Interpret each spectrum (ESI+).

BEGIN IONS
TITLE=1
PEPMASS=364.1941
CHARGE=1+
79.054 533 C6H7+
91.054 35
95.086 53 C7H11+
105.070 36
107.086 999 C8H11+
125.096 30
139.075 149 C8H11O2+
167.106 46 C10H15O2+
199.096 10
217.085 12
227.128 57 C12H19O4+
231.138 36
241.121 56
259.133 102
287.149 161 C14H23O6+ (C2H7NO2 lost)
329.174 49
END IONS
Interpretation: Likely formula C16H26O8 ([M+NH4]+, ion C16H30NO8+). Retention time: 3.6 min.
Possible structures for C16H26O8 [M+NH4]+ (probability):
3,6,8-triacetyloxyoctyl acetate, CC(=O)OCCC(CCC(CCOC(C)=O)OC(C)=O)OC(C)=O, p=20%
[6-acetyloxy-2,5-bis(acetyloxymethyl)hexyl] acetate, CC(=O)OCC(CCC(COC(C)=O)COC(C)=O)COC(C)=O, p=8%
2,7,8-triacetyloxyoctyl acetate, CC(=O)OCC(CCCCC(COC(C)=O)OC(C)=O)OC(C)=O, p=4%
(3,5,6-triacetyloxy-2-methylheptyl) acetate, CC(=O)OCC(C)C(CC(OC(C)=O)C(C)OC(C)=O)OC(C)=O, p=4%
none of these, p=64%

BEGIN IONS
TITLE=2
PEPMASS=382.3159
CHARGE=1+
101.096 43 C6H13O+
115.112 548 C7H15O+
117.091 277 C6H13O2+
173.154 999 C10H21O2+
175.134 41 C9H19O3+
231.196 26
237.860 23
331.894 25
365.249 34
365.290 245 C19H41O6+ (NH3 lost)
END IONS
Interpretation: Likely formula C19H40O6 ([M+NH4]+, ion C19H44NO6+). Retention time: 4.6 min.
Possible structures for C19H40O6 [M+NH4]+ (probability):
5,8,11,14-tetramethyl-4,7,10,13,16-pentaoxaicosan-2-ol, CCCCOCC(C)OCC(C)OCC(C)OCC(C)OCC(C)O, p=47%
CCCCOC(C)COC(C)COC(C)COC(C)COC(C)CO, p=11%
CC(C)COC(C)COC(C)COC(C)COC(C)COC(C)CO, p=9%
none of these, p=33%

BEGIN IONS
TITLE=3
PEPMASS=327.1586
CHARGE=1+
81.070 124 C6H9+
83.086 28 C6H11+
91.054 109 C7H7+
95.085 87 C7H11+
97.101 31 C7H13+
98.984 24
102.091 74
109.101 68 C8H13+
111.117 21 C8H15+
113.095 48 C7H13O+
123.116 89 C9H15+
129.069 81 C10H9+
135.117 29 C10H15+
165.089 56
203.107 55 C13H15O2+
215.070 24 C13H11O3+
227.106 33 C15H15O2+
231.102 107 C14H15O3+ (C6H8O lost)
239.105 22
241.122 73 C16H17O2+ (C4H6O2 lost)
249.075 70
255.232 31
257.116 88 C16H17O3+ (C4H6O lost)
267.100 69
269.115 23
271.227 29
281.152 30
284.103 24
285.113 150 C17H17O4+ (C3H6 lost)
297.112 25 C18H17O4+ (C2H6 lost)
298.237 28
299.163 170 C19H23O3+ (CO lost)
309.148 56 C20H21O3+ (H2O lost)
312.134 26
312.287 30
327.158 999 C20H23O4+ (precursor)
END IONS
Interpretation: Ion formula C20H23O4+; adduct and structure open. Retention time: 4.8 min.

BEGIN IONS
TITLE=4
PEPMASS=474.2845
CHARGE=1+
83.049 17
85.029 17
91.054 16
92.026 17
107.086 100 C8H11+
111.044 35
119.086 366 C9H11+
120.089 22
121.101 30
129.055 41 C6H9O3+
133.065 25
133.101 236 C10H13+
135.080 391 C9H11O+
147.065 30
159.117 130 C12H15+
161.133 999 C12H17+
175.112 31
177.127 104 C12H17O+
281.139 43 C15H21O5+
323.185 19
457.260 42 C27H37O6+ (NH3 lost)
END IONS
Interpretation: Best ion formula, uncertain: C27H40NO6+. Retention time: 5.1 min.

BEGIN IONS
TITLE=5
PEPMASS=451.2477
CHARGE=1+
173.096 77 C12H13O+
189.091 152 C12H13O2+
191.107 51 C12H15O2+
203.106 47 C13H15O2+
215.143 78 C15H19O+
245.153 86 C16H21O2+
251.107 43 C17H15O2+
257.153 52 C17H21O2+
265.158 40
275.143 44 C20H19O+
279.101 95 C18H15O3+
279.138 80 C19H19O2+
291.138 56 C20H19O2+
293.153 138 C20H21O2+
297.112 55 C18H17O4+
303.138 68 C21H19O2+
311.165 40 C20H23O3+
317.189 76 C23H25O+
320.140 72
321.149 276 C21H21O3+
321.185 49 C22H25O2+
330.161 47
335.200 155 C23H27O2+
339.160 355 C21H23O4+
345.185 199 C24H25O2+
359.237 185 C26H31O+ (C2H4O4 lost)
363.196 531 C24H27O3+ (C4H8O2 lost)
372.209 40
373.180 140 C25H25O3+ (C3H10O2 lost)
381.206 142 C24H29O4+ (C4H6O lost)
387.232 342 C27H31O2+ (CH2O2 + H2O lost)
391.191 315 C25H27O4+ (C3H8O lost)
405.243 156 C27H33O3+ (CH2O2 lost)
409.201 349 C25H29O5+ (C3H6 lost)
415.227 470 C28H31O3+ (2 H2O lost)
433.237 999 C28H33O4+ (H2O lost)
END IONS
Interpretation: Ion formula C28H35O5+; adduct and structure open. Retention time: 5.8 min.

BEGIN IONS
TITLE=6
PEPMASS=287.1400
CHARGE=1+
81.070 30
83.086 40
87.026 38
95.086 27
97.101 29
109.101 15
111.117 13
147.117 15
175.016 999 C6H8O4P+
231.078 281 C10H16O4P+ (C4H8 lost)
259.169 35
END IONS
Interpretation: Likely formula C14H23O4P ([M+H]+, ion C14H24O4P+). Retention time: 6.1 min.
Possible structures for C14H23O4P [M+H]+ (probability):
(2,4-ditert-butylphenyl) dihydrogen phosphate, CC(C)(C)c1ccc(OP(=O)(O)O)c(C(C)(C)C)c1, p=30%
(3,5-ditert-butylphenyl) dihydrogen phosphate, CC(C)(C)c1cc(OP(=O)(O)O)cc(C(C)(C)C)c1, p=20%
none of these, p=50%

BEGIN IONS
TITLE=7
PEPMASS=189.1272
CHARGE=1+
105.070 15
117.070 13
119.086 195 C9H11+ (C4H6O lost)
130.078 17
143.086 16
145.101 999 C11H13+ (C2H4O lost)
156.094 46
161.133 41 C12H17+ (CO lost)
171.117 73 C13H15+ (H2O lost)
189.127 413 C13H17O+ (precursor)
END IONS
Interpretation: Ion formula C13H17O+; adduct and structure open. Retention time: 5.7 min.

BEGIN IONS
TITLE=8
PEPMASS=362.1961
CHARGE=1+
95.049 11
133.065 10
164.107 11
187.112 17
197.096 18
215.071 19
215.107 46 C14H15O2+
228.080 14
243.102 176 C15H15O3+
257.117 58 C16H17O3+
257.152 73
261.112 71 C15H17O4+
281.153 10
285.148 999 C18H21O3+ (C2H7NO2 lost)
303.159 62 C18H23O4+ (C2H5NO lost)
327.159 308 C20H23O4+ (H2O + NH3 lost)
END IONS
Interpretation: Ion formula C20H28NO5+; adduct and structure open. Retention time: 4.2 min.

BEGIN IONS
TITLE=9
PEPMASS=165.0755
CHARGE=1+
81.034 47 C5H5O+ (CH8O4 lost)
83.049 999 C5H7O+ (CH6O4 lost)
85.029 881 C4H5O2+ (C2H8O3 lost)
87.044 111 C4H7O2+ (C2H6O3 lost)
94.029 31
95.086 61
99.044 122 C5H7O2+ (CH6O3 lost)
103.039 368 C4H7O3+ (C2H6O2 lost)
107.061 38
109.101 71
111.044 700 C6H7O2+ (3 H2O lost)
119.085 49
120.081 146
123.044 35
129.055 576 C6H9O3+ (2 H2O lost)
137.060 46
147.065 213 C6H11O4+ (H2O lost)
148.087 45
END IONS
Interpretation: Formula C6H12O5, ion [M+H]+. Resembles 2-deoxyglucose (O=CCC(O)C(O)C(O)CO) but not peak for peak; possibly an isomer. Retention time: 4.6 min.

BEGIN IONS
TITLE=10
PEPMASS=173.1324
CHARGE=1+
86.096 5
90.903 35
100.112 69
105.070 6
119.086 64 C9H11+ (C4H6 lost)
128.143 45
129.069 13 C10H9+ (C3H8 lost)
131.086 165 C10H11+ (C3H6 lost)
131.930 35
143.086 27 C11H11+ (C2H6 lost)
144.093 30 C11H12+•
145.101 151 C11H13+ (C2H4 lost)
149.940 111
150.014 6
158.109 135 C12H14+•
167.951 16
171.117 8
173.132 999 C13H17+ (precursor)
END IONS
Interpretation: Ion formula C13H17+; adduct and structure open. Retention time: 5.6 min.
Possible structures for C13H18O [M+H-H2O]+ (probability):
4,6,7-trimethyl-1,2,3,4-tetrahydronaphthalen-1-ol, Cc1cc2c(cc1C)C(O)CCC2C, p=10%
2,2,4,7-tetramethyl-1,3-dihydroinden-1-ol, Cc1ccc(C)c2c1CC(C)(C)C2O, p=4%
none of these, p=86%

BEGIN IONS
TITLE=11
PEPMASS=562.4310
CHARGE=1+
81.070 116 C6H9+
83.086 25
88.076 12
89.060 58
93.070 16
95.086 119 C7H11+
97.101 15
107.085 18
109.101 52 C8H13+
119.086 13
121.101 17
123.117 22
133.086 32
137.133 15
307.263 999 C20H35O2+
END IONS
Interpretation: Ion formula C30H60NO8+; adduct and structure open. Retention time: 6.4 min.

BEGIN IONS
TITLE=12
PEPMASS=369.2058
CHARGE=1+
91.054 16
107.086 11
119.086 999 C9H11+
133.065 14
135.081 12
154.078 22
326.117 14
END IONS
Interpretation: Best ion formula, uncertain: C23H29O4+. Retention time: 5.7 min.

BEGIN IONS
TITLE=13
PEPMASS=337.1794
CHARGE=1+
79.054 15
105.070 42 C8H9+
117.070 18
119.086 212 C9H11+
123.080 17
131.086 34
133.065 999 C9H9O+
142.078 11
144.093 44
145.101 30
157.101 81 C12H13+
159.081 11
159.117 380 C12H15+
169.101 19
187.112 228 C13H15O+
END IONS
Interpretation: Best ion formula, uncertain: C22H25O3+. Retention time: 5.3 min.

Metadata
Organism or sample type: Homo sapiens
Instrument: Q Exactive
Material: tooth powder
Extract: methanol-water (1:1)
Method: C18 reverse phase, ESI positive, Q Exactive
Clinical group: no disease reported
Study: phase2 1000 teeth
